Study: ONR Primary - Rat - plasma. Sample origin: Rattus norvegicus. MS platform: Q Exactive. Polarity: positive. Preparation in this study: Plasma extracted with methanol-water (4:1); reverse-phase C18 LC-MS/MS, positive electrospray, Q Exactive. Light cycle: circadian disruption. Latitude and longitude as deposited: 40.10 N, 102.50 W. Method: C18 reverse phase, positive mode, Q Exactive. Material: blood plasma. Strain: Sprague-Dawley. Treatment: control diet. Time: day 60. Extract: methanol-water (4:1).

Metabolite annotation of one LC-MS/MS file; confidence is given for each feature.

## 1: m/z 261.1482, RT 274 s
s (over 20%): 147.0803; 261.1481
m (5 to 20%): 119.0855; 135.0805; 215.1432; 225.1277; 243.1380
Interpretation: The ion is C16H21O3+. Confidence 1.00.

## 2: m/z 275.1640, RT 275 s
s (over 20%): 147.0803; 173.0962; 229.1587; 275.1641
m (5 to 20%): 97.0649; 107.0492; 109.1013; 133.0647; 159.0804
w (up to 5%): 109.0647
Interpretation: The ion is C17H23O3+. Confidence 1.00.

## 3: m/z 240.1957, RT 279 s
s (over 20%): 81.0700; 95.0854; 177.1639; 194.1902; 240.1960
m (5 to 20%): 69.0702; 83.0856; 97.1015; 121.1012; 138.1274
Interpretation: The ion is C14H26NO2+. Confidence 1.00.
Chance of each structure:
  14-amino-14-oxotetradecanoic acid, NC(=O)CCCCCCCCCCCCC(=O)O as [M+H-H2O]+ (in silico) 11%
  azacyclopentadecane-2,15-dione, O=C1CCCCCCCCCCCCC(=O)N1 as [M+H]+ 9%
  13-cyanotridecanoic acid, N#CCCCCCCCCCCCCC(=O)O as [M+H]+ 5%
  something else 75%

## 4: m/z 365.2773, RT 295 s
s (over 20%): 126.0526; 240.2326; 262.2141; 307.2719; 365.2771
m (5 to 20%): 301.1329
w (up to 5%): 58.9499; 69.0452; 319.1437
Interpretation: [M+Na]+ of C19H38N2O3: Lauramidopropyl betaine, CCCCCCCCCCCC(=O)NCCC[N+](C)(C)CC(=O)[O-], or an isomer much like it. Confidence 0.94.
Chance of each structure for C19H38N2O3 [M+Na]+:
  Lauramidopropyl betaine, CCCCCCCCCCCC(=O)NCCC[N+](C)(C)CC(=O)[O-] 94%
  something else 6%

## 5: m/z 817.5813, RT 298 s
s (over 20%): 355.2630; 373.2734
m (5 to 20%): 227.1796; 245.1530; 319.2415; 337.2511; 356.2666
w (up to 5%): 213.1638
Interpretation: The ion is C48H81O10+. Confidence 1.00.
Chance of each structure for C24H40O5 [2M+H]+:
  cholic acid, CC(CCC(=O)O)C1CCC2C3C(O)CC4CC(O)CCC4(C)C3CC(O)C12C 30%
  something else 70%

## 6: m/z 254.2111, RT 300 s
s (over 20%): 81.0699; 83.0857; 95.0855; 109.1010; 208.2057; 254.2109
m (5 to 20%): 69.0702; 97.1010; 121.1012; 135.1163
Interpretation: The ion is C15H28NO2+. Confidence 1.00.

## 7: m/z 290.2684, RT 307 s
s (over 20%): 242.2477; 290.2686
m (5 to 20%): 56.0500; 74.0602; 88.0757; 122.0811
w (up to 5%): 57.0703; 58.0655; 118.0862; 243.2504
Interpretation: C16H36NO3+; most likely C16H35NO3 as [M+H]+. No structure assigned. Confidence 0.90.
Chance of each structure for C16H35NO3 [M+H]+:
  N,N-bis(2-hydroxyethyl)dodecan-1-amine oxide, CCCCCCCCCCCC[N+]([O-])(CCO)CCO 49%
  something else 51%

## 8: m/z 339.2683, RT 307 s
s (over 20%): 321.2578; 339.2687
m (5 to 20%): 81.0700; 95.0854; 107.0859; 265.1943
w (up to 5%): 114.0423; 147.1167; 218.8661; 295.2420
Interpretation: Best ion formula, uncertain: C24H35O+. Confidence 0.59.

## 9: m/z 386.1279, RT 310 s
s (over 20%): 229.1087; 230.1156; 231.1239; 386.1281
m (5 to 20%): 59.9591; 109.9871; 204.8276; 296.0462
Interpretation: C18H20N5O3S+; most likely C18H19N5O3S as [M+H]+. No structure assigned. Confidence 0.95.
Chance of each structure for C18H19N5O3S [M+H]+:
  Nc1ccc(S(=O)(=O)Nc2nc3ccccc3nc2N2CCOCC2)cc1 11%
  something else 89%

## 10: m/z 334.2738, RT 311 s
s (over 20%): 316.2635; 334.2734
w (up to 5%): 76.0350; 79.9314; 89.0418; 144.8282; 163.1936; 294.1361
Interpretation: The ion is C21H36NO2+. Confidence 0.94.

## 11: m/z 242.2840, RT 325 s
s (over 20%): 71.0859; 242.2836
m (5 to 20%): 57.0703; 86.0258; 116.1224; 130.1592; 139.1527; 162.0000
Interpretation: The ion is C16H36N+. Confidence 1.00.

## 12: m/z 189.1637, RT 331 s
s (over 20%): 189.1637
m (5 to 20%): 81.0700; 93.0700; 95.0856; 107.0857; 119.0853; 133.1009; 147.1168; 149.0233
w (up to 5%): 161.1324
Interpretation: The ion is C14H21+. Confidence 1.00.

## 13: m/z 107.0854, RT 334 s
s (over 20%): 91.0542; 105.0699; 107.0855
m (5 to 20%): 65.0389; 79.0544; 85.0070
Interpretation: The ion is C8H11+. Confidence 1.00.

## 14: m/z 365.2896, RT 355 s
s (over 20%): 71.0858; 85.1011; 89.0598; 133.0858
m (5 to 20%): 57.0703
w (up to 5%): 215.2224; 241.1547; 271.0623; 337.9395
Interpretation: C19H41O6+; most likely C19H40O6 as [M+H]+. No structure assigned. Confidence 0.97.
Chance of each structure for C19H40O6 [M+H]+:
  3,6,9,12,15-Pentaoxatetracosan-1-ol, CCCCCCCCCOCCOCCOCCOCCOCCO 30%
  CC(C)CCCCCCOCCOCCOCCOCCOCCO 12%
  CCCCCC(C)CCOCCOCCOCCOCCOCCO 4%
  CCC(C)CCCCCOCCOCCOCCOCCOCCO 4%
  something else 50%

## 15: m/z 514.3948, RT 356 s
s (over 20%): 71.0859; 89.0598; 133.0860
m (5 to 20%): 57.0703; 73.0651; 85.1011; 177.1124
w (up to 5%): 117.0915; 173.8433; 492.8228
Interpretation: C25H56NO9+; most likely C25H52O9 as [M+NH4]+. No structure assigned. Likely class: Organooxygen compounds. Confidence 0.96.
Chance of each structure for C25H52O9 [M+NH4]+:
  CCCCCCCCCOCCOCCOCCOCCOCCOCCOCCOCCO 46%
  CC(C)CCCCCCOCCOCCOCCOCCOCCOCCOCCOCCO (in silico) 3%
  something else 51%

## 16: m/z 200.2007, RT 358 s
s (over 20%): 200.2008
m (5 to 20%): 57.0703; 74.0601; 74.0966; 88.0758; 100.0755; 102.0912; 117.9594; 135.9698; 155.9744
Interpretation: C12H26NO+; most likely C12H25NO as [M+H]+. No structure assigned. Confidence 0.97.
Chance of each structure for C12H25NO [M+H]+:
  N,N-diethyloctanamide, CCCCCCCC(=O)N(CC)CC 9%
  Dodecanamide, CCCCCCCCCCCC(N)=O 7%
  something else 84%

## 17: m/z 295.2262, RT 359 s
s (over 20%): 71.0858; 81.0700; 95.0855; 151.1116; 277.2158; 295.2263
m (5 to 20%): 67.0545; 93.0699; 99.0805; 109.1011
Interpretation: The ion is C18H31O3+. Confidence 1.00.

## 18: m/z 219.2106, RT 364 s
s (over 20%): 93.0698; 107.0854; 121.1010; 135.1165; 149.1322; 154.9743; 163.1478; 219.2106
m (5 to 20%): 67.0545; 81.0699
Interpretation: The ion is C16H27+. Confidence 0.99.

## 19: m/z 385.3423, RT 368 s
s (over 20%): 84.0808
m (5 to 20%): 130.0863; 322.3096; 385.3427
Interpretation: C22H45N2O3+; most likely C22H44N2O3 as [M+H]+. No structure assigned. Confidence 0.99.
Chance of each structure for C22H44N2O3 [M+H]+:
  2-amino-6-(hexadecanoylamino)hexanoic acid, CCCCCCCCCCCCCCCC(=O)NCCCCC(N)C(=O)O 18%
  Lys-C16:0, CCCCCCCCCCCCCCCC(=O)NC(CCCCN)C(=O)O 12%
  something else 70%

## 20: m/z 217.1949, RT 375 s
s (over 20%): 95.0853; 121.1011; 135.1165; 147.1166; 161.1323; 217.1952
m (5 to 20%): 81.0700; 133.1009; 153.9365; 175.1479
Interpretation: The ion is C16H25+. Confidence 1.00.

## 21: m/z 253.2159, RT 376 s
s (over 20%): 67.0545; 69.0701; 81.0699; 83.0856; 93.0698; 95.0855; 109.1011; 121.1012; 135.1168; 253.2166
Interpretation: The ion is C16H29O2+. Confidence 1.00.

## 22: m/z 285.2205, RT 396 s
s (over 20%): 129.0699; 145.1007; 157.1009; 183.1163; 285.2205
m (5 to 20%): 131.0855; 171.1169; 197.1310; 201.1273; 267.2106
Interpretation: The ion is C20H29O+. Confidence 0.99.

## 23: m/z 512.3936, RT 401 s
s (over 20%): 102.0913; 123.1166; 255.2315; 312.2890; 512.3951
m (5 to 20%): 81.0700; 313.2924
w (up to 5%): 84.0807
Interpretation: Best ion formula, uncertain: C29H54NO6+. Confidence 0.77.

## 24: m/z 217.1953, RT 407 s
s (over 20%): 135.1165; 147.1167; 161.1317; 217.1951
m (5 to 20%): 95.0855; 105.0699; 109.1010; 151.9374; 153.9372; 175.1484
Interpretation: The ion is C16H25+. Confidence 1.00.

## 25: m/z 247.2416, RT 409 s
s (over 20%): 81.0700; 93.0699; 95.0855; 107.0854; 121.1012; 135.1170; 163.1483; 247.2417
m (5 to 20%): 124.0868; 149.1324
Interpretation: The ion is C18H31+. Confidence 1.00.

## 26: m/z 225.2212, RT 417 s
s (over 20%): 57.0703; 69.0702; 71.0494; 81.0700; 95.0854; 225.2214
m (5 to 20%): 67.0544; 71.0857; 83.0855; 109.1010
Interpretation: The ion is C15H29O+. Confidence 1.00.

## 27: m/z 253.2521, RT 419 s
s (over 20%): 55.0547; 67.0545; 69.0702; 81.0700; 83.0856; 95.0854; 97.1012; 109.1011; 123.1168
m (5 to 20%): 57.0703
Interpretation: The ion is C17H33O+. Confidence 1.00.

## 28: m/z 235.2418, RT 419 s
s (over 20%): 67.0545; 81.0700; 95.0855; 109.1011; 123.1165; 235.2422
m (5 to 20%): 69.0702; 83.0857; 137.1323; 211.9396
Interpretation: The ion is C17H31+. Confidence 1.00.
Chance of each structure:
  heptadeca-8,10-dien-7-ol, CCCCCCC=CC=CC(O)CCCCCC as [M+H-H2O]+ 14%
  heptadeca-9,11-dien-8-ol, CCCCCC=CC=CC(O)CCCCCCC as [M+H-H2O]+ 14%
  heptadeca-7,9-dien-6-ol, CCCCCCCC=CC=CC(O)CCCCC as [M+H-H2O]+ 13%
  3Z,6Z,9Z-Heptadecatriene, CCC=CCC=CCC=CCCCCCCC as [M+H]+ 8%
  something else 51%

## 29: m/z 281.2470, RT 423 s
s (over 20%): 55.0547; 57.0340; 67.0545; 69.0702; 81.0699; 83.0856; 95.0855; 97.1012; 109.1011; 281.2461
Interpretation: The ion is C18H33O2+. Likely class: Fatty Acyls. Confidence 1.00.

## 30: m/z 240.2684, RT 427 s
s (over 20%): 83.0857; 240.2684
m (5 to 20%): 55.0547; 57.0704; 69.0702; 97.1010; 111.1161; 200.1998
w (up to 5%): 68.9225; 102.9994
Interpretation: The ion is C16H34N+. Confidence 1.00.

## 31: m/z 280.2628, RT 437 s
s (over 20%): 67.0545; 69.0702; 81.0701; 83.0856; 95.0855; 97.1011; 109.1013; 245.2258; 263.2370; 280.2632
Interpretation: The ion is C18H34NO+. Likely class: Fatty Acyls. Confidence 1.00.

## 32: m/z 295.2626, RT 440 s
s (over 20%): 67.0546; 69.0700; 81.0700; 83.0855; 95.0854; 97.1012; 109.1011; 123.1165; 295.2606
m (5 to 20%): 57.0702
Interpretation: The ion is C19H35O2+. Confidence 1.00.

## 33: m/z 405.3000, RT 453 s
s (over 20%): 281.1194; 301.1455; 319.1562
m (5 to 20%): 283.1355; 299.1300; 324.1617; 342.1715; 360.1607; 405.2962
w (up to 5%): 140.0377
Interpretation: Not annotated.

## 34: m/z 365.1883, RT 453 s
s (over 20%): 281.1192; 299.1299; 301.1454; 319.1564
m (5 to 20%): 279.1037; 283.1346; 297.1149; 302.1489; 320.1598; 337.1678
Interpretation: No confident match or formula.

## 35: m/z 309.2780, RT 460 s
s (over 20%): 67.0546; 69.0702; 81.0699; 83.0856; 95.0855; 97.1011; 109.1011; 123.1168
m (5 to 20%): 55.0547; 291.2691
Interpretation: The ion is C20H37O2+. Confidence 1.00.

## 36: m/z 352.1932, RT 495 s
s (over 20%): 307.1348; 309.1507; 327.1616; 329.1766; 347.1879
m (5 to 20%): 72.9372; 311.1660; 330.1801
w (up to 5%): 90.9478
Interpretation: Unknown.

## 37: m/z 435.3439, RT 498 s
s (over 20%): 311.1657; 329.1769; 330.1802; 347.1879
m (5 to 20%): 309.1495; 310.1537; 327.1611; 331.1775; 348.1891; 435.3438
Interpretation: Not annotated.

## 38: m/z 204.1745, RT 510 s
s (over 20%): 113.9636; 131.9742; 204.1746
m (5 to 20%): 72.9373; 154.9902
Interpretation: No annotation.
